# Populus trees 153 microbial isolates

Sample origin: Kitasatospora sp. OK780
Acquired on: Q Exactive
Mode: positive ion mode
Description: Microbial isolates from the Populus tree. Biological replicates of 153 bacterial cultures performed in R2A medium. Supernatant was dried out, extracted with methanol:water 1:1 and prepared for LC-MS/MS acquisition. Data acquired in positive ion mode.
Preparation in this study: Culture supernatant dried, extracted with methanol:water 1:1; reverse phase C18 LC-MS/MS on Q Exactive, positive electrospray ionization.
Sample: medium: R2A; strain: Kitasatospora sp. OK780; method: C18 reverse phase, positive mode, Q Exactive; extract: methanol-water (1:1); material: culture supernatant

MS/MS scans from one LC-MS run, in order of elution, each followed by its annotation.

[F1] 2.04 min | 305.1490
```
(112.076,100) C6H10NO+
(208.097,18) C11H14NO3+
(259.144,11) C15H19N2O2+
(305.148,41) C16H21N2O4+ precursor
```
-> Ion C16H21N2O4+, likely [M+H]+ of C16H20N2O4; structure open. Class: Carboxylic acids and derivatives.
Possible structures for C16H20N2O4 [M+H]+ (probability): CC(=O)N1CCCC1C(=O)NC(Cc1ccccc1)C(=O)O, p=0.23; CC(=O)NC(Cc1ccccc1)C(=O)N1CCCC1C(=O)O, p=0.04; none of these, p=0.73

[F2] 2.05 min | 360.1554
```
(118.086,33) C5H12NO2+
(148.060,9) C5H10NO4+
(158.097,100) C11H12N+
(185.056,15) C7H9N2O4+
(185.107,15) C12H13N2+
(196.076,8) C13H10NO+
(197.129,37) C10H17N2O2+
(215.139,56)
(343.093,17)
(343.129,18) C18H19N2O5+
```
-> Ion C18H22N3O5+, likely [M+H]+ of C18H21N3O5; structure open.
Possible structures for C18H21N3O5 [M+H]+ (probability): CC1NC(C(=O)NC(CCC(=O)O)C(=O)O)Cc2c1[nH]c1ccccc21 (in silico), p=0.17; none of these, p=0.83

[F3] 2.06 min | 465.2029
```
(110.071,55) C5H8N3+
(129.102,44)
(150.059,44) C5H12NO2S+
(156.077,33) C6H10N3O2+
(173.129,34) C8H17N2O2+
(203.066,54) C7H11N2O5+
(263.143,100) C11H23N2O3S+
(270.145,75) C12H20N3O4+
(298.140,79) C13H20N3O5+
(334.151,31) C14H24NO8+
```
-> Ion C18H33N4O8S+, likely [M+H]+ of C18H32N4O8S; structure open. Class: Polypeptides.

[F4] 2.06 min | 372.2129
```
(100.112,13) C6H14N+
(116.071,13) C5H10NO2+
(129.102,14)
(148.061,11) C5H10NO4+
(169.170,58) C10H21N2+
(197.129,8) C10H17N2O2+
(197.165,100) C11H21N2O+
(225.160,34) C12H21N2O2+
(259.129,12) C11H19N2O5+
(326.207,8) C16H28N3O4+
```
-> Ion C17H30N3O6+, likely [M+H]+ of C17H29N3O6; structure open.

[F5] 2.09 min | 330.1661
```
(116.071,9) C5H10NO2+
(126.055,14) C6H8NO2+
(128.107,9) C7H14NO+
(129.102,12)
(132.102,100) C6H14NO2+
(171.077,31) C7H11N2O3+
(181.061,8) C8H9N2O3+
(199.071,15) C8H11N2O4+
(219.134,17) C9H19N2O4+
(284.128,32)
```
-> Ion formula C14H24N3O6+; adduct and structure open.

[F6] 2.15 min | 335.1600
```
(107.049,6) C7H7O+
(112.076,12) C6H10NO+
(142.086,100) C7H12NO2+
(152.071,45) C8H10NO2+
(229.155,23)
(238.108,30) C12H16NO4+
(263.139,10) C14H19N2O3+
(305.150,15) C16H21N2O4+
(317.150,41) C17H21N2O4+
(335.160,87) C17H23N2O5+ precursor
```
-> Ion C17H23N2O5+, likely [M+H]+ of C17H22N2O5; structure open. Class: Carboxylic acids and derivatives.

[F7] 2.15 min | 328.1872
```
(112.076,9) C6H10NO+
(118.086,100) C5H12NO2+
(128.107,5) C7H14NO+
(140.071,15) C7H10NO2+
(169.134,63) C9H17N2O+
(183.113,88) C9H15N2O2+
(184.116,4)
(197.129,32) C10H17N2O2+
(211.108,9) C10H15N2O3+
(231.170,7) C11H23N2O3+
```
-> Ion C15H26N3O5+, likely [M+H]+ of C15H25N3O5; structure open.

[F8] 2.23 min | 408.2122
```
(120.081,56)
(129.102,46)
(130.086,53) C6H12NO2+
(147.113,100) C6H15N2O2+
(225.124,47) C11H17N2O3+
(231.150,16) C14H19N2O+
(234.113,21) C13H16NO3+
(294.182,44) C15H24N3O3+
(323.197,16) C17H27N2O4+
(408.213,17) C20H30N3O6+ precursor
```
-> Ion C20H30N3O6+, likely [M+H]+ of C20H29N3O6; structure open.
